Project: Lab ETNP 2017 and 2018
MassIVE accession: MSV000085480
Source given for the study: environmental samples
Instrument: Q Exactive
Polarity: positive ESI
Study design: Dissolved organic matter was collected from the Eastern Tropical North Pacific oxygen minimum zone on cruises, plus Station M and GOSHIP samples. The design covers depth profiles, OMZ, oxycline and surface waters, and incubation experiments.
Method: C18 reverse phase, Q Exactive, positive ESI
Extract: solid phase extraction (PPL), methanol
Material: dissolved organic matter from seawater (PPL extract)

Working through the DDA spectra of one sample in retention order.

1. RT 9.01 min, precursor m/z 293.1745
119.086: 160 <C9H11+> / 121.102: 161 <C9H13+> / 145.102: 187 <C11H13+> / 149.096: 178 <C10H13O+> / 159.117: 220 <C12H15+> / 173.132: 158 / 187.148: 158 <C14H19+> / 201.164: 193 / 215.144: 183 <C15H19O+> / 229.159: 262 <C16H21O+> / 247.170: 350 <C16H23O2+> / 257.155: 185 <C17H21O2+> / 275.164: 490 <C17H23O3+> / 293.173: 999 <precursor>.
ID: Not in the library, but it fragments like parthenolide (C=C1C(=O)OC2C1CCC(C)=CCCC1(C)OC21) offset by +44.0262 = +C2H4O. So [M+H]+ of C17H24O4. The link is tentative.

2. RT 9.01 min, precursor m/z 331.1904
109.101: 256 <C8H13+> / 111.117: 208 <C8H15+> / 145.101: 145 <C11H13+> / 159.080: 182 <C11H11O+> / 171.117: 149 <C13H15+> / 185.096: 149 <C13H13O+> / 211.111: 148 <C15H15O+> / 225.164: 156 <C17H21+> / 267.175: 162 <C19H23O+> / 271.170: 188 <C18H23O2+> / 285.185: 292 <C19H25O2+> / 295.170: 138 <C20H23O2+> / 313.180: 430 <C20H25O3+> / 331.190: 999 <precursor>.
ID: Composition C20H27O4+; not identified further. Confidence 1.00.

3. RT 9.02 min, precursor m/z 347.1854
133.102: 174 <C10H13+> / 157.101: 205 <C12H13+> / 159.118: 187 <C12H15+> / 199.113: 171 <C14H15O+> / 227.144: 176 <C16H19O+> / 241.124: 174 / 241.160: 186 <C17H21O+> / 269.155: 282 / 283.170: 285 <C19H23O2+> / 287.165: 198 / 301.181: 351 <C19H25O3+> / 311.165: 195 <C20H23O3+> / 329.176: 475 <C20H25O4+> / 347.186: 999 <precursor>.
ID: Composition C20H27O5+; not identified further. Confidence 1.00.

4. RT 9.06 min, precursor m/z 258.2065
81.070: 125 <C6H9+> / 83.086: 96 <C6H11+> / 93.070: 49 <C7H9+> / 95.086: 101 <C7H11+> / 97.101: 72 <C7H13+> / 107.086: 102 <C8H11+> / 121.101: 84 <C9H13+> / 163.148: 257 <C12H19+> / 173.133: 101 <C13H17+> / 180.175: 285 <C12H22N+> / 181.159: 120 <C12H21O+> / 198.185: 48 <C12H24NO+> / 208.170: 50 <C13H22NO+> / 226.180: 999 <C13H24NO2+>.
ID: Composition C14H28NO3+; not identified further. Confidence 1.00.

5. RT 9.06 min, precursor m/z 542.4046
81.070: 607 <C6H9+> / 87.044: 420 <C4H7O2+> / 95.086: 244 <C7H11+> / 109.065: 457 <C7H9O+> / 121.101: 478 <C9H13+> / 123.117: 999 <C9H15+> / 133.102: 257 <C10H13+> / 145.101: 277 <C11H13+> / 147.117: 347 <C11H15+> / 161.133: 303 <C12H17+> / 171.117: 268 <C13H15+> / 439.321: 348 <C29H43O3+> / 457.331: 468 <C29H45O4+> / 475.342: 413 <C29H47O5+>.
ID: C30H56NO7+; most likely C30H52O7 as [M+NH4]+. No structure assigned. Confidence 0.97.
Chance of each structure for C30H52O7 [M+NH4]+: Cubensic acid, CCC(C)CC(C=C(C)C(O)C(C)C=CC(O)C(C)C=CC(O)C(C)C=C(C)C(O)C(C)C(=O)O)CO 0.13 | other 0.87

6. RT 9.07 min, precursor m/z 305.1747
119.086: 180 <C9H11+> / 133.102: 169 <C10H13+> / 145.101: 189 <C11H13+> / 157.101: 210 <C12H13+> / 159.117: 187 <C12H15+> / 171.117: 237 <C13H15+> / 173.132: 205 / 185.132: 174 <C14H17+> / 199.149: 208 / 241.158: 195 <C17H21O+> / 245.154: 226 <C16H21O2+> / 259.169: 341 <C17H23O2+> / 287.164: 466 <C18H23O3+> / 305.174: 999 <precursor>.
ID: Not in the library, but it fragments like parthenolide (C=C1C(=O)OC2C1CCC(C)=CCCC1(C)OC21) offset by +56.0262 = +C3H4O. Ion C18H25O4+, neutral C18H24O4. The link is tentative.

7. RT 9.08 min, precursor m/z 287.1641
171.081: 193 <C12H11O+> / 171.116: 172 <C13H15+> / 173.096: 157 <C12H13O+> / 185.096: 127 <C13H13O+> / 185.133: 235 <C14H17+> / 187.112: 128 <C13H15O+> / 199.112: 141 <C14H15O+> / 199.149: 135 <C15H19+> / 223.149: 145 <C17H19+> / 227.108: 156 <C15H15O2+> / 227.144: 199 <C16H19O+> / 241.159: 236 <C17H21O+> / 269.154: 335 <C18H21O2+> / 287.164: 999 <precursor>.
ID: Composition C18H23O3+; not identified further. Confidence 1.00.

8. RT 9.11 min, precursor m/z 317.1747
145.101: 200 <C11H13+> / 157.101: 176 <C12H13+> / 159.117: 209 <C12H15+> / 171.117: 172 <C13H15+> / 211.149: 198 <C16H19+> / 215.107: 184 <C14H15O2+> / 219.113: 180 / 225.128: 195 <C16H17O+> / 243.138: 186 <C16H19O2+> / 253.159: 174 <C18H21O+> / 257.153: 308 <C17H21O2+> / 271.169: 381 <C18H23O2+> / 299.164: 433 <C19H23O3+> / 317.175: 999 <precursor>.
ID: Composition C19H25O4+; not identified further. Confidence 1.00.

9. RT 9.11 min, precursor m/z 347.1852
119.086: 184 <C9H11+> / 157.101: 195 <C12H13+> / 159.117: 207 <C12H15+> / 183.117: 292 <C14H15+> / 213.128: 164 <C15H17O+> / 241.159: 162 <C17H21O+> / 255.175: 353 <C18H23O+> / 269.154: 202 <C18H21O2+> / 283.170: 329 <C19H23O2+> / 287.164: 165 <C18H23O3+> / 301.180: 405 <C19H25O3+> / 311.163: 173 / 329.175: 341 <C20H25O4+> / 347.185: 999 <precursor>.
ID: Composition C20H27O5+; not identified further. Confidence 1.00.

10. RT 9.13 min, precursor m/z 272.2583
85.101: 16 / 86.060: 60 <C4H8NO+> / 100.076: 150 <C5H10NO+> / 104.071: 58 <C4H10NO2+> / 118.086: 19 / 195.138: 35 / 212.237: 15 / 213.185: 245 <C13H25O2+> / 228.197: 13 / 231.136: 27 / 237.185: 39 / 254.248: 999 <C16H32NO+> / 255.160: 21 / 272.259: 657 <precursor>.
ID: Composition C16H34NO2+; not identified further. Confidence 1.00.

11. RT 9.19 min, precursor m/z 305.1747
109.065: 177 <C7H9O+> / 145.101: 162 <C11H13+> / 157.101: 152 <C12H13+> / 159.117: 269 <C12H15+> / 171.117: 165 <C13H15+> / 199.149: 180 <C15H19+> / 227.143: 173 <C16H19O+> / 228.187: 169 / 241.159: 200 <C17H21O+> / 245.154: 223 <C16H21O2+> / 259.170: 412 <C17H23O2+> / 287.164: 487 <C18H23O3+> / 287.200: 148 / 305.175: 999 <precursor>.
ID: Composition C18H25O4+; not identified further. Confidence 1.00.

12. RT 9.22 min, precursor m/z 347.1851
107.086: 181 <C8H11+> / 159.117: 177 <C12H15+> / 171.117: 174 <C13H15+> / 173.096: 176 <C12H13O+> / 183.117: 251 <C14H15+> / 205.085: 312 <C12H13O3+> / 213.127: 187 <C15H17O+> / 255.175: 245 <C18H23O+> / 269.153: 196 <C18H21O2+> / 283.169: 415 <C19H23O2+> / 301.180: 407 <C19H25O3+> / 311.164: 229 <C20H23O3+> / 329.174: 419 <C20H25O4+> / 347.185: 999 <precursor>.
ID: Composition C20H27O5+; not identified further. Confidence 0.99.

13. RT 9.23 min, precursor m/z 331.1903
81.070: 142 <C6H9+> / 105.070: 135 <C8H9+> / 107.085: 150 <C8H11+> / 119.086: 159 <C9H11+> / 157.101: 157 <C12H13+> / 171.117: 198 <C13H15+> / 197.132: 157 <C15H17+> / 211.112: 141 <C15H15O+> / 267.174: 159 <C19H23O+> / 271.169: 217 <C18H23O2+> / 285.185: 425 <C19H25O2+> / 313.143: 147 / 313.180: 420 <C20H25O3+> / 331.190: 999 <precursor>.
ID: Composition C20H27O4+; not identified further. Confidence 1.00.

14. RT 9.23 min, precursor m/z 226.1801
81.070: 271 <C6H9+> / 83.086: 226 <C6H11+> / 91.054: 128 <C7H7+> / 93.070: 110 <C7H9+> / 95.086: 225 <C7H11+> / 97.101: 162 <C7H13+> / 107.086: 196 <C8H11+> / 121.101: 170 <C9H13+> / 162.007: 107 / 163.148: 339 <C12H19+> / 180.175: 782 <C12H22N+> / 181.159: 113 <C12H21O+> / 198.185: 97 / 226.180: 999 <precursor>.
ID: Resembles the [M+H-H2O]+ spectrum of Brassylic acid (O=C(O)CCCCCCCCCCCC(=O)O, m/z 227.1642); the precursor differs by +HN -O. Ion formula C13H24NO2+. Reads as O replaced by NH (such as acid to amide). The formula is firmer than the structure.

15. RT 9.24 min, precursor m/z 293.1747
107.086: 262 <C8H11+> / 119.085: 230 <C9H11+> / 145.101: 290 <C11H13+> / 159.117: 272 <C12H15+> / 173.133: 240 <C13H17+> / 181.050: 300 <C9H9O4+> / 191.106: 388 <C12H15O2+> / 209.117: 719 <C12H17O3+> / 219.101: 237 <C13H15O3+> / 233.153: 258 <C15H21O2+> / 237.112: 840 <C13H17O4+> / 247.169: 316 <C16H23O2+> / 275.164: 270 <C17H23O3+> / 293.174: 999 <precursor>.
ID: Composition C17H25O4+; not identified further. Confidence 1.00.

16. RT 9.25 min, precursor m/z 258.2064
81.070: 108 <C6H9+> / 83.086: 76 <C6H11+> / 93.070: 46 <C7H9+> / 95.086: 89 <C7H11+> / 97.101: 63 <C7H13+> / 107.086: 89 <C8H11+> / 121.101: 68 <C9H13+> / 163.148: 220 <C12H19+> / 173.133: 78 <C13H17+> / 180.175: 250 <C12H22N+> / 181.159: 109 <C12H21O+> / 198.185: 45 <C12H24NO+> / 223.169: 59 <C14H23O2+> / 226.180: 999 <C13H24NO2+>.
ID: Composition C14H28NO3+; not identified further. Class: Fatty Acyls. Confidence 1.00.

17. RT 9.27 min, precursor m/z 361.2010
95.086: 166 <C7H11+> / 133.101: 164 <C10H13+> / 171.117: 177 <C13H15+> / 188.107: 159 / 241.159: 178 <C17H21O+> / 255.174: 170 <C18H23O+> / 269.154: 217 <C18H21O2+> / 283.169: 240 <C19H23O2+> / 297.185: 186 <C20H25O2+> / 315.196: 246 <C20H27O3+> / 325.180: 166 <C21H25O3+> / 329.176: 160 <C20H25O4+> / 343.191: 408 <C21H27O4+> / 361.200: 999 <precursor>.
ID: Composition C21H29O5+; not identified further. Confidence 1.00.

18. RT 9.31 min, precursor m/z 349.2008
95.086: 295 <C7H11+> / 107.085: 303 <C8H11+> / 133.102: 277 <C10H13+> / 145.101: 236 <C11H13+> / 211.148: 230 <C16H19+> / 257.154: 315 <C17H21O2+> / 271.169: 294 <C18H23O2+> / 285.185: 491 <C19H25O2+> / 289.181: 286 <C18H25O3+> / 303.196: 450 <C19H27O3+> / 313.180: 354 <C20H25O3+> / 331.191: 607 <C20H27O4+> / 332.193: 242 / 349.202: 999 <precursor>.
ID: Composition C20H29O5+; not identified further. Confidence 1.00.

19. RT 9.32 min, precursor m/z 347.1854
107.086: 180 <C8H11+> / 121.101: 194 <C9H13+> / 133.101: 213 <C10H13+> / 145.101: 213 <C11H13+> / 157.102: 179 <C12H13+> / 171.117: 179 <C13H15+> / 241.157: 191 / 269.154: 231 <C18H21O2+> / 283.170: 215 <C19H23O2+> / 287.163: 209 / 301.180: 300 <C19H25O3+> / 311.164: 186 <C20H23O3+> / 329.175: 361 <C20H25O4+> / 347.184: 999 <precursor>.
ID: Composition C20H27O5+; not identified further. Confidence 1.00.

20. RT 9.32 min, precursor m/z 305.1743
119.085: 114 <C9H11+> / 121.101: 93 <C9H13+> / 145.101: 82 <C11H13+> / 157.101: 96 <C12H13+> / 159.117: 136 <C12H15+> / 175.112: 80 <C12H15O+> / 185.133: 81 <C14H17+> / 231.138: 82 <C15H19O2+> / 241.160: 84 <C17H21O+> / 245.154: 127 <C16H21O2+> / 259.170: 186 <C17H23O2+> / 287.165: 223 <C18H23O3+> / 287.200: 91 / 305.173: 999 <precursor>.
ID: Composition C18H25O4+; not identified further. Confidence 1.00.

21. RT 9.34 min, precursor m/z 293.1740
119.086: 54 <C9H11+> / 121.101: 61 <C9H13+> / 133.101: 63 <C10H13+> / 145.101: 76 <C11H13+> / 159.117: 75 <C12H15+> / 173.133: 54 <C13H17+> / 187.148: 57 <C14H19+> / 219.138: 103 <C14H19O2+> / 233.153: 64 <C15H21O2+> / 237.111: 59 / 247.170: 83 <C16H23O2+> / 275.165: 113 <C17H23O3+> / 275.201: 76 / 293.173: 999 <precursor>.
ID: Best ion formula, uncertain: C17H25O4+. Confidence 0.88.

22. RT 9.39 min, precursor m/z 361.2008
121.101: 168 <C9H13+> / 133.101: 165 <C10H13+> / 157.102: 165 <C12H13+> / 159.117: 179 <C12H15+> / 255.139: 162 <C17H19O2+> / 269.153: 175 <C18H21O2+> / 280.199: 260 / 283.169: 264 <C19H23O2+> / 297.185: 159 <C20H25O2+> / 315.159: 217 <C19H23O4+> / 315.196: 226 <C20H27O3+> / 329.175: 163 <C20H25O4+> / 343.191: 313 <C21H27O4+> / 361.201: 999 <precursor>.
ID: Composition C21H29O5+; not identified further. Confidence 1.00.

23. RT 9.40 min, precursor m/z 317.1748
107.086: 233 <C8H11+> / 119.085: 209 <C9H11+> / 121.101: 184 <C9H13+> / 133.101: 199 <C10H13+> / 159.117: 150 <C12H15+> / 171.117: 220 <C13H15+> / 197.132: 147 <C15H17+> / 239.143: 197 <C17H19O+> / 253.159: 169 <C18H21O+> / 257.155: 225 / 271.169: 367 <C18H23O2+> / 299.164: 606 <C19H23O3+> / 299.200: 188 / 317.174: 999 <precursor>.
ID: Composition C19H25O4+; not identified further. Confidence 1.00.

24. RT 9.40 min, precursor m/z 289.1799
145.101: 218 <C11H13+> / 159.117: 236 <C12H15+> / 171.117: 173 <C13H15+> / 183.117: 171 <C14H15+> / 187.112: 285 <C13H15O+> / 222.157: 213 / 225.164: 214 <C17H21+> / 229.123: 182 <C15H17O2+> / 229.159: 253 <C16H21O+> / 240.168: 346 / 243.139: 160 <C16H19O2+> / 243.175: 438 <C17H23O+> / 271.169: 486 <C18H23O2+> / 289.180: 999 <precursor>.
ID: Composition C18H25O3+; not identified further. Confidence 0.99.

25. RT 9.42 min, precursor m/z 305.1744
107.086: 112 <C8H11+> / 121.101: 110 <C9H13+> / 133.101: 115 <C10H13+> / 159.117: 149 <C12H15+> / 171.117: 133 <C13H15+> / 173.133: 104 <C13H17+> / 185.133: 107 <C14H17+> / 199.149: 130 <C15H19+> / 241.158: 118 <C17H21O+> / 245.154: 142 <C16H21O2+> / 259.170: 224 <C17H23O2+> / 287.164: 247 <C18H23O3+> / 287.200: 106 / 305.174: 999 <precursor>.
ID: Composition C18H25O4+; not identified further. Confidence 1.00.

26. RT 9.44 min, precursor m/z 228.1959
81.070: 400 <C6H9+> / 83.086: 361 <C6H11+> / 93.070: 117 <C7H9+> / 95.086: 999 <C7H11+> / 97.101: 274 <C7H13+> / 109.101: 634 <C8H13+> / 111.080: 104 <C7H11O+> / 119.086: 189 <C9H11+> / 133.101: 225 <C10H13+> / 147.117: 124 <C11H15+> / 151.148: 109 <C11H19+> / 175.148: 693 <C13H19+> / 193.159: 280 <C13H21O+> / 228.196: 123 <precursor>.
ID: Composition C13H26NO2+; not identified further. Class: Fatty Acyls. Confidence 1.00.

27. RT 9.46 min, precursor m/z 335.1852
119.085: 242 <C9H11+> / 133.101: 246 <C10H13+> / 227.107: 339 / 238.110: 233 / 245.118: 227 <C15H17O3+> / 257.118: 711 <C16H17O3+> / 259.115: 239 / 268.121: 302 / 275.164: 279 <C17H23O3+> / 280.121: 329 / 287.129: 325 / 298.131: 282 / 317.175: 274 <C19H25O4+> / 335.184: 999 <precursor>.
ID: Composition C19H27O5+; not identified further. Confidence 0.99.

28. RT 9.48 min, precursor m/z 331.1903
98.984: 314 / 105.033: 257 <C7H5O+> / 119.086: 152 <C9H11+> / 133.101: 185 <C10H13+> / 157.101: 177 <C12H13+> / 183.117: 144 <C14H15+> / 185.132: 147 <C14H17+> / 225.164: 143 <C17H21+> / 267.174: 154 <C19H23O+> / 271.169: 264 <C18H23O2+> / 285.185: 350 <C19H25O2+> / 313.143: 151 / 313.180: 466 <C20H25O3+> / 331.190: 999 <precursor>.
ID: Composition C20H27O4+; not identified further. Confidence 1.00.

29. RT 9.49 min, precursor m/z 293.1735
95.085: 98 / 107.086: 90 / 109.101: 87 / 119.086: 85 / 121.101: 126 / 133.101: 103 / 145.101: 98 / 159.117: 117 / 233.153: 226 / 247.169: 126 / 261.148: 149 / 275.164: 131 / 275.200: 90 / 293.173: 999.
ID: No annotation.

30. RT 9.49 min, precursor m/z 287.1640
119.086: 80 <C9H11+> / 121.101: 82 <C9H13+> / 145.102: 82 <C11H13+> / 149.097: 90 <C10H13O+> / 157.101: 105 <C12H13+> / 159.117: 81 <C12H15+> / 171.116: 82 <C13H15+> / 187.112: 104 <C13H15O+> / 227.143: 130 <C16H19O+> / 229.122: 129 <C15H17O2+> / 237.185: 76 / 241.160: 94 <C17H21O+> / 269.154: 179 <C18H21O2+> / 287.163: 999 <precursor>.
ID: Composition C18H23O3+; not identified further. Confidence 1.00.

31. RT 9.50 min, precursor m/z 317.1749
105.070: 189 <C8H9+> / 107.086: 226 <C8H11+> / 119.085: 210 <C9H11+> / 121.101: 226 <C9H13+> / 133.101: 229 <C10H13+> / 153.055: 203 <C8H9O3+> / 157.101: 167 <C12H13+> / 249.185: 266 / 253.159: 181 <C18H21O+> / 257.154: 202 <C17H21O2+> / 271.169: 445 <C18H23O2+> / 299.164: 404 <C19H23O3+> / 299.201: 203 / 317.174: 999 <precursor>.
ID: Composition C19H25O4+; not identified further. Confidence 1.00.

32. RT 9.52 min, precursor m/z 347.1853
107.085: 237 <C8H11+> / 119.085: 160 <C9H11+> / 121.101: 194 <C9H13+> / 133.101: 206 <C10H13+> / 185.133: 189 <C14H17+> / 269.154: 215 <C18H21O2+> / 283.169: 198 <C19H23O2+> / 287.165: 168 <C18H23O3+> / 301.180: 275 <C19H25O3+> / 311.164: 178 <C20H23O3+> / 315.158: 163 <C19H23O4+> / 329.174: 306 <C20H25O4+> / 329.212: 207 / 347.184: 999 <precursor>.
ID: Composition C20H27O5+; not identified further. Confidence 0.99.

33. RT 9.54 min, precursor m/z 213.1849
79.054: 84 <C6H7+> / 81.070: 546 <C6H9+> / 83.086: 166 <C6H11+> / 93.070: 206 <C7H9+> / 95.086: 883 <C7H11+> / 97.101: 81 <C7H13+> / 99.081: 77 <C6H11O+> / 107.086: 212 <C8H11+> / 109.101: 171 <C8H13+> / 121.101: 327 / 135.117: 245 <C10H15+> / 137.133: 75 <C10H17+> / 177.164: 204 <C13H21+> / 213.185: 999 <precursor>.
ID: C13H25O2+; most likely C13H24O2 as [M+H]+. No structure assigned. Confidence 0.91.
